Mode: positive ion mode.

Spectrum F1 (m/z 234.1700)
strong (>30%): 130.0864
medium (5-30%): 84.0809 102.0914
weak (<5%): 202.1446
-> Assigned ions: 130.0864 C6H12NO2+, 102.0914 C5H12NO+, 84.0809 C5H10N+. Composition C11H24NO4+; not identified further. Likely class: Carboxylic acids and derivatives. Retention time: 0.6 min.

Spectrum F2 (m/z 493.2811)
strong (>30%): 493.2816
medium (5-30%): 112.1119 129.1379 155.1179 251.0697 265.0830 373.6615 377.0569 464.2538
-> Peaks explained: 464.2538 C27H34N3O4+, 112.1119 C7H14N+. Likely formula C28H36N4O4 ([M+H]+, ion C28H37N4O4+). Retention time: 1.5 min.
Candidates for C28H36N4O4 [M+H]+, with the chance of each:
- O=C1C2c3cc(ccc3OC2c2ccc(O)cc2)C2CC(O)=NCCCN1CCCCNCCCN2 0.28
- O=C1CC2NCCCNCCCCN(CCCN1)C(=O)C=Cc1ccc(O)c(c1)Oc1ccc2cc1 0.07
- O=C1CC2NCCCNCCCCN(CCCN1)C(=O)C1c3c(cccc32)OC1c1ccc(O)cc1 0.05
- none of these 0.60

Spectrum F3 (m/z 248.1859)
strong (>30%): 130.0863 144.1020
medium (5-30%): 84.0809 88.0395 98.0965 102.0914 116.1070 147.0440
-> Peaks explained: 144.1020 C7H14NO2+, 130.0863 C6H12NO2+, 116.1070 C6H14NO+. Composition C12H26NO4+; not identified further. Retention time: 1.7 min.

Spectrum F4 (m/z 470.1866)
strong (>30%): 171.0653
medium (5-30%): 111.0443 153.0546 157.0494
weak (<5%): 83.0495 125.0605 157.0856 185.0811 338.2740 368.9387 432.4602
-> Fragments: 171.0653 C8H11O4+, 157.0494 C7H9O4+, 111.0443 C6H7O2+. Likely formula C18H28O13 ([M+NH4]+, ion C18H32NO13+). Retention time: 1.9 min.

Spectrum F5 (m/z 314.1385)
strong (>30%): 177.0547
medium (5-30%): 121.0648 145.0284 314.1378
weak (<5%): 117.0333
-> Main product ions: 177.0547 C10H9O3+, 145.0284 C9H5O2+, 121.0648 C8H9O+. Composition C18H20NO4+; not identified further. Retention time: 3.2 min.

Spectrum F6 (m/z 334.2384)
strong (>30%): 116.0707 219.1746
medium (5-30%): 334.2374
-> Peaks explained: 219.1746 C15H23O+, 116.0707 C5H10NO2+. Composition C20H32NO3+; not identified further. Retention time: 4.2 min.

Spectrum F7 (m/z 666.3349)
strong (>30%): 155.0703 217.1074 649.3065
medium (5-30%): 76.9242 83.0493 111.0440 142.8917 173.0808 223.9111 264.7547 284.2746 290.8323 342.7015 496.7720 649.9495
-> Fragments: 649.3065 C30H49O15+, 217.1074 C10H17O5+, 173.0808 C8H13O4+, 155.0703 C8H11O3+, 111.0440 C6H7O2+, 83.0493 C5H7O+. Likely formula C30H48O15 ([M+NH4]+, ion C30H52NO15+). Retention time: 4.5 min.
Candidates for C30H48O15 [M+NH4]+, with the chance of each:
- O=C1CCCCC(=O)OCCOCCOC(=O)CCCCC(=O)OCCOCCOC(=O)CCCCC(=O)OCCOCCO1 (in silico) 0.21
- none of these 0.79

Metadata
Source: Zea mays
Instrument: Q-Exactive
Preparation in this study: Plant tissue extracts analysed by untargeted LC-MS/MS on a Q-Exactive.
This injection: material: root; treatment: uninoculated control; time: time point T4
Data set: Corn Time Laps II
